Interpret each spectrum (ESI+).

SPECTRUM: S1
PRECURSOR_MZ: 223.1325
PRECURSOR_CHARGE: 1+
57.0708  14% <C4H9+>
107.0495  100% <C7H7O+>
149.0597  9% <C9H9O2+ (C4H10O lost)>
Interpretation: Ion C13H19O3+, likely [M+H]+ of C13H18O3; structure open. (p = 1.00). tR 0.7 min. Collision energy 30.
Ranked candidates for C13H18O3 [M+H]+: 0.19 2-methylpropyl 3-(4-hydroxyphenyl)propanoate, CC(C)COC(=O)CCc1ccc(O)cc1 | 0.81 none of these

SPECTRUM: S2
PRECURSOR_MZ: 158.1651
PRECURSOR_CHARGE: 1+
58.0659  12% <C3H8N+>
70.0659  73% <C4H8N+ (C4H12N2 lost)>
72.0815  100% <C4H10N+ (C4H10N2 lost)>
84.0814  63% <C5H10N+ (C3H10N2 lost)>
89.1079  99% <C4H13N2+ (C4H7N lost)>
92.1016  8%
92.1067  4%
98.0969  16% <C6H12N+ (C2H8N2 lost)>
98.9759  38%
110.0965  6%
112.1303  5%
115.1233  10% <C6H15N2+ (C2H5N lost)>
116.9725  20%
116.9859  25%
130.9987  4%
134.9969  8%
152.9688  5%
158.1653  17% <C8H20N3+ precursor>
Interpretation: Ion C8H20N3+, likely [M+H]+ of C8H19N3; structure open. (p = 0.92). tR 0.7 min. Collision energy 30.
Ranked candidates for C8H19N3 [M+H]+: 0.20 N'-[3-(aziridin-1-yl)propyl]propane-1,3-diamine, NCCCNCCCN1CC1 | 0.12 NCC=CCNCCCCN (in silico) | 0.68 none of these

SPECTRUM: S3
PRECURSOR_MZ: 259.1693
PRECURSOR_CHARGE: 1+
57.0708  16% <C4H9+>
188.0831  6% <C12H12O2+•>
203.1064  44% <C13H15O2+ (C4H8 lost)>
259.1690  100% <C17H23O2+ precursor>
Interpretation: Ion formula C17H23O2+; adduct and structure open. (p = 0.99). tR 0.7 min. Collision energy 30.

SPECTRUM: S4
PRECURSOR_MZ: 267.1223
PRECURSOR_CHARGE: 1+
71.0499  12% <C4H7O+>
83.0498  18% <C5H7O+>
101.0601  9% <C5H9O2+>
107.0494  100% <C7H7O+>
159.0803  6%
267.1223  35% <C14H19O5+ precursor>
Interpretation: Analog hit: Phomopsolid B | CC=C(C)C(=O)OC1C=CC(=O)OC1C=CC(O)C(C)O | [M+H-H2O]+ | delta -12.0000 | -C. That gives C14H19O5+. The scaffold is a hypothesis. tR 0.8 min. Collision energy 30.

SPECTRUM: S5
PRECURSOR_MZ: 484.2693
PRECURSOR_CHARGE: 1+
91.0545  26% <C7H7+>
92.1029  21%
103.9948  21%
110.8541  20%
135.0804  55% <C9H11O+>
209.1178  100% <C12H17O3+>
385.0190  23%
Interpretation: Ion C28H38NO6+, likely [M+NH4]+ of C28H34O6; structure open. Class: Benzene and substituted derivatives. (p = 0.95). tR 0.9 min. Collision energy 30.
Ranked candidates for C28H34O6 [M+NH4]+: 0.22 CC(C)(c1ccc(OCC(O)CO)cc1)c1ccc(OCC(O)COCc2ccccc2)cc1 (in silico) | 0.78 none of these

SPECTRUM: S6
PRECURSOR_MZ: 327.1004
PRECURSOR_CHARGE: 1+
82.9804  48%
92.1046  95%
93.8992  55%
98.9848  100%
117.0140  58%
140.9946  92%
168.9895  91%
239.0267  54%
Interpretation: Unknown. tR 1.0 min. Collision energy 30.

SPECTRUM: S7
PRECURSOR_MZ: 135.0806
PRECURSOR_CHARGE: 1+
74.9977  11%
93.0374  54%
107.0496  100% <C7H7O+ (C2H4 lost)>
107.0857  16% <C8H11+ (CO lost)>
115.1049  12%
135.0804  100% <C9H11O+ precursor>
Interpretation: Ion formula C9H11O+; adduct and structure open. Possibly formed in the source. (p = 0.97). tR 1.0 min. Collision energy 30.

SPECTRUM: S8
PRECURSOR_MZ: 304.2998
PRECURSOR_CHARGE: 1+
58.0659  10% <C3H8N+>
70.0695  3%
91.0548  32% <C7H7+>
92.1044  5%
104.9926  10%
212.2372  28% <C14H30N+ (C7H8 lost)>
304.2994  100% <C21H38N+ precursor>
Interpretation: [M]+ of C21H38N: Benzododecinium, CCCCCCCCCCCC[N+](C)(C)Cc1ccccc1, or an isomer much like it. Class: Benzene and substituted derivatives. (p = 0.94). tR 1.1 min. Collision energy 30.
Ranked candidates for C21H38N [M]+: 0.94 Benzododecinium, CCCCCCCCCCCC[N+](C)(C)Cc1ccccc1 | 0.06 none of these

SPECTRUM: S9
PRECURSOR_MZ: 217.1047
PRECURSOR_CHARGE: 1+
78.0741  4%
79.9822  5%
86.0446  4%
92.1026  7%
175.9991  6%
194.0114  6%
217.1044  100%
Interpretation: Not annotated. tR 1.2 min. Collision energy 30.

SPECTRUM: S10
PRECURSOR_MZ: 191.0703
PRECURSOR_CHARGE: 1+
135.0800  11% <C9H11O+ (C2O2 lost)>
149.0233  100% <C8H5O3+ (C3H6 lost)>
Interpretation: Ion formula C11H11O3+; adduct and structure open. (p = 0.96). tR 1.3 min. Collision energy 30.
Ranked candidates for C11H12O4 [M+H-H2O]+: 0.12 2-propoxycarbonylbenzoic acid, CCCOC(=O)c1ccccc1C(=O)O | 0.88 none of these

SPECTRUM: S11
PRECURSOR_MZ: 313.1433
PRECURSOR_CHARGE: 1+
69.0195  13%
86.8686  15%
91.0546  100% <C7H7+>
149.0235  49% <C8H5O3+>
Interpretation: [M+H]+ of C19H20O4: Benzyl butyl phthalate, CCCCOC(=O)c1ccccc1C(=O)OCc1ccccc1, or an isomer much like it. Class: Benzene and substituted derivatives. (p = 0.95). tR 1.4 min. Collision energy 30.
Ranked candidates for C19H20O4 [M+H]+: 0.95 Benzyl butyl phthalate, CCCCOC(=O)c1ccccc1C(=O)OCc1ccccc1 | 0.05 none of these

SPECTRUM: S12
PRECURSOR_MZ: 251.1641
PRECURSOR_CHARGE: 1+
75.0447  51% <C3H7O2+>
117.0916  31% <C6H13O2+>
121.1013  24% <C9H13+>
135.0806  100% <C9H11O+>
149.0233  95%
177.1266  23%
251.1610  37%
Interpretation: Ion formula C15H23O3+; adduct and structure open. (p = 0.99). tR 1.4 min. Collision energy 30.

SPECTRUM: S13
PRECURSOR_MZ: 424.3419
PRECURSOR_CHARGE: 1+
60.0816  17% <C3H10N+>
69.0706  8% <C5H9+>
83.0861  6% <C6H11+>
85.0290  100% <C4H5O2+>
97.1015  5% <C7H13+>
144.1016  5% <C7H14NO2+>
424.3415  46% <C25H46NO4+ precursor>
Interpretation: Ion formula C25H46NO4+; adduct and structure open. Class: Fatty Acyls. (p = 1.00). tR 1.5 min. Collision energy 30.

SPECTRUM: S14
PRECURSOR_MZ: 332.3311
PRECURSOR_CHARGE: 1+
58.0659  7% <C3H8N+>
91.0548  38% <C7H7+>
240.2681  37%
287.7585  4%
332.3309  100% <C23H42N+ precursor>
Interpretation: [M]+ of C23H42N: Benzyl-dimethyl-tetradecylammonium, CCCCCCCCCCCCCC[N+](C)(C)Cc1ccccc1, or an isomer much like it. Class: Benzene and substituted derivatives. (p = 0.96). tR 1.6 min. Collision energy 30.
Ranked candidates for C23H42N [M]+: 0.96 Benzyl-dimethyl-tetradecylammonium, CCCCCCCCCCCCCC[N+](C)(C)Cc1ccccc1 | 0.04 none of these

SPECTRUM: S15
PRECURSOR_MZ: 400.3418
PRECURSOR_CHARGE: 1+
60.0816  11% <C3H10N+>
85.0290  100% <C4H5O2+>
341.2682  6%
400.3416  39% <C23H46NO4+ precursor>
Interpretation: Ion formula C23H46NO4+; adduct and structure open. Class: Fatty Acyls. (p = 1.00). tR 1.6 min. Collision energy 30.

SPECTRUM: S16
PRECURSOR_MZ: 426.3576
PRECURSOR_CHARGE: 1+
60.0816  12% <C3H10N+>
85.0290  100% <C4H5O2+>
426.3571  39% <C25H48NO4+ precursor>
Interpretation: Ion formula C25H48NO4+; adduct and structure open. Class: Fatty Acyls. (p = 1.00). tR 1.7 min. Collision energy 30.

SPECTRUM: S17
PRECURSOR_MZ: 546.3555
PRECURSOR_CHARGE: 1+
60.0817  4% <C3H10N+>
86.0969  11% <C5H12N+>
92.1031  7%
104.1073  74% <C5H14NO+>
104.9766  5%
106.9244  4%
184.0731  100% <C5H15NO4P+>
287.7749  5%
532.9609  5%
546.3543  8% <C28H53NO7P+ precursor>
Interpretation: Lipid: LPC 20:3 (C28H52NO7P, [M+H]+). tR 1.7 min. Collision energy 30.

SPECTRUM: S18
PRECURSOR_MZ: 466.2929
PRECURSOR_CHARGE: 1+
62.0608  16% <C2H8NO+>
67.0286  5%
69.0708  5% <C5H9+>
91.0548  6% <C7H7+>
104.1075  11%
135.0801  11% <C9H11O+>
191.1066  31% <C12H15O2+>
209.1173  13% <C12H17O3+>
226.8210  5%
294.2788  10%
325.2734  100%
375.9429  5%
Interpretation: [M+H]+ of LPE 17:1, C22H44NO7P (rule-based lipid annotation). tR 1.7 min. Collision energy 30.

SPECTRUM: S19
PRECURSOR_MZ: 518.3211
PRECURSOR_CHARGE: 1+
86.0969  16% <C5H12N+>
92.1041  6%
104.1073  100% <C5H14NO+>
145.0679  9%
146.9816  21% <C2H5NaO4P+>
313.2719  15%
459.2473  89%
518.3193  8% <C24H50NNaO7P+ precursor>
Interpretation: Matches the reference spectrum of LPC 16:0: C24H50NO7P, ion [M+Na]+. (lysophosphatidylcholine). tR 1.7 min. Collision energy 30.

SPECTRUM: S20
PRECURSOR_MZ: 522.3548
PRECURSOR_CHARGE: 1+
86.0970  8% <C5H12N+>
184.0732  100% <C5H15NO4P+>
Interpretation: Ion formula C26H53NO7P+; adduct and structure open. Class: Glycerophospholipids. (p = 1.00). tR 1.7 min. Collision energy 30.

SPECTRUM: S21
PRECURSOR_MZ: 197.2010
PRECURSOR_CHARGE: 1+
71.0863  16% <C5H11+>
83.0861  2% <C6H11+>
90.9302  2%
92.1054  2%
98.0969  9% <C6H12N+ (C6H13N lost)>
100.1124  17% <C6H14N+ (C6H11N lost)>
127.1232  7% <C7H15N2+ (C5H10 lost)>
128.0006  3%
155.9954  3%
197.2011  100% <C12H25N2+ precursor>
Interpretation: Ion formula C12H25N2+; adduct and structure open. (p = 0.99). tR 1.7 min. Collision energy 30.

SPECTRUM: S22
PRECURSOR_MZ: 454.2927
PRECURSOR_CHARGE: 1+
57.0707  7% <C4H9+>
62.0609  17% <C2H8NO+>
71.0860  5% <C5H11+>
85.1020  5% <C6H13+>
92.1045  10%
95.0861  5% <C7H11+>
155.0104  8% <C3H8O5P+>
282.2781  9%
313.2733  100%
393.2405  5% <C19H38O6P+ (C2H7NO lost)>
Interpretation: LPE 16:0, C21H44NO7P, [M+H]+; lysophosphatidylethanolamine by its class-specific fragments. Branching and the place of the chain on the backbone are not determined. tR 1.7 min. Collision energy 30.

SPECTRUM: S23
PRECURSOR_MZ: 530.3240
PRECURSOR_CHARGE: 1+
59.0608  6%
67.0550  12% <C5H7+>
79.0551  7% <C6H7+>
81.0705  19% <C6H9+>
92.1042  17%
93.0703  12% <C7H9+>
95.0860  11% <C7H11+>
105.9294  6%
107.0856  9% <C8H11+>
109.1014  8% <C8H13+>
121.1012  13% <C9H13+>
183.2194  7%
257.2089  7%
261.7562  8%
292.7038  8%
333.1430  7%
389.3047  100%
442.7641  8%
Interpretation: Lipid: LPE 22:4 (C27H48NO7P, [M+H]+). tR 1.8 min. Collision energy 30.

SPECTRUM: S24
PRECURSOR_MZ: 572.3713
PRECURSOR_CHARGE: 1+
61.0678  24%
92.1050  44%
104.1071  100% <C5H14NO+>
108.0597  24%
184.0728  89% <C5H15NO4P+>
198.9614  26%
222.7769  26%
379.7384  28%
480.2742  30%
Interpretation: [M+H]+ of LPC 22:4, C30H54NO7P (rule-based lipid annotation). tR 1.8 min. Collision energy 30.

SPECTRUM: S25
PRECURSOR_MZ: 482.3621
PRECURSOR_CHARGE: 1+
60.0815  4% <C3H10N+>
86.0971  9% <C5H12N+>
89.0602  17%
104.1073  100% <C5H14NO+>
125.0000  4% <C2H6O4P+>
133.0858  10%
184.0735  16% <C5H15NO4P+>
482.3582  15% <C24H53NO6P+ precursor>
Interpretation: C24H52NO6P, [M+H]+: LPC O-16:0 or an isomer (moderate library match). Ambiguous: PC O-16:0 fits too. (ether lysophosphatidylcholine). tR 1.8 min. Collision energy 30.

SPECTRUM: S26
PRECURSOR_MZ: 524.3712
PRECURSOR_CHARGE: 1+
86.0970  7% <C5H12N+>
184.0731  100% <C5H15NO4P+>
Interpretation: Ion formula C26H55NO7P+; adduct and structure open. Class: Glycerophospholipids. (p = 1.00). tR 1.9 min. Collision energy 30.

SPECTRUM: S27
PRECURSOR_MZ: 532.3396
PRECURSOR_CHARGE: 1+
58.9918  8%
59.0612  9%
67.0551  10% <C5H7+>
69.0703  10% <C5H9+>
81.0704  14% <C6H9+>
83.0860  10% <C6H11+>
92.1048  25%
93.0703  15% <C7H9+>
95.0860  27% <C7H11+>
126.0836  10%
263.7605  10%
391.3200  100%
Interpretation: Fragments are those of a lysophosphatidylethanolamine. Mass fits LPE 22:3, C27H50NO7P, as [M+H]+. tR 2.0 min. Collision energy 30.

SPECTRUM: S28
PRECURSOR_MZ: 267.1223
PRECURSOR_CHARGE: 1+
71.0499  14% <C4H7O+>
83.0498  19% <C5H7O+>
101.0600  9% <C5H9O2+>
107.0495  100% <C7H7O+>
159.0804  7%
161.0807  4%
267.1226  39% <C14H19O5+ precursor>
Interpretation: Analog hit: Phomopsolid B | CC=C(C)C(=O)OC1C=CC(=O)OC1C=CC(O)C(C)O | [M+H-H2O]+ | delta -12.0000 | -C. That gives C14H19O5+. Treat the relationship as a lead only. tR 2.1 min. Collision energy 30.

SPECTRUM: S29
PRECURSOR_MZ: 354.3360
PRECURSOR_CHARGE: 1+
55.0552  20% <C4H7+>
57.0707  37% <C4H9+>
59.0499  31% <C3H7O+>
67.0551  21% <C5H7+>
69.0706  54% <C5H9+>
71.0863  34% <C5H11+>
81.0705  36% <C6H9+>
83.0861  72% <C6H11+>
92.1008  24%
95.0861  41% <C7H11+>
97.1017  96% <C7H13+>
101.0969  22% <C6H13O+>
103.0759  100% <C5H11O2+>
109.1015  27% <C8H13+>
111.1174  62% <C8H15+>
135.1166  19% <C10H15+>
147.1169  21% <C11H15+>
319.2992  34%
Interpretation: Ion formula C22H44NO2+; adduct and structure open. (p = 0.99). tR 2.1 min. Collision energy 30.

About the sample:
Organism or sample type: Homo sapiens
MS platform: Thermo Q Exactive Orbitrap
Study design: Human CD34+ derived erythroid cells were CRISPR edited to delete GLUT1 (SLC2A1) or given a non-targeting guide, then differentiated into reticulocytes. Metabolomics and lipidomics were run to find metabolic changes from GLUT1 absence.
Sample metadata: material: cultured CD34+-derived reticulocytes; extract: MeOH:MeCN:H2O (5:3:2); method: lipidomics, positive mode
Project: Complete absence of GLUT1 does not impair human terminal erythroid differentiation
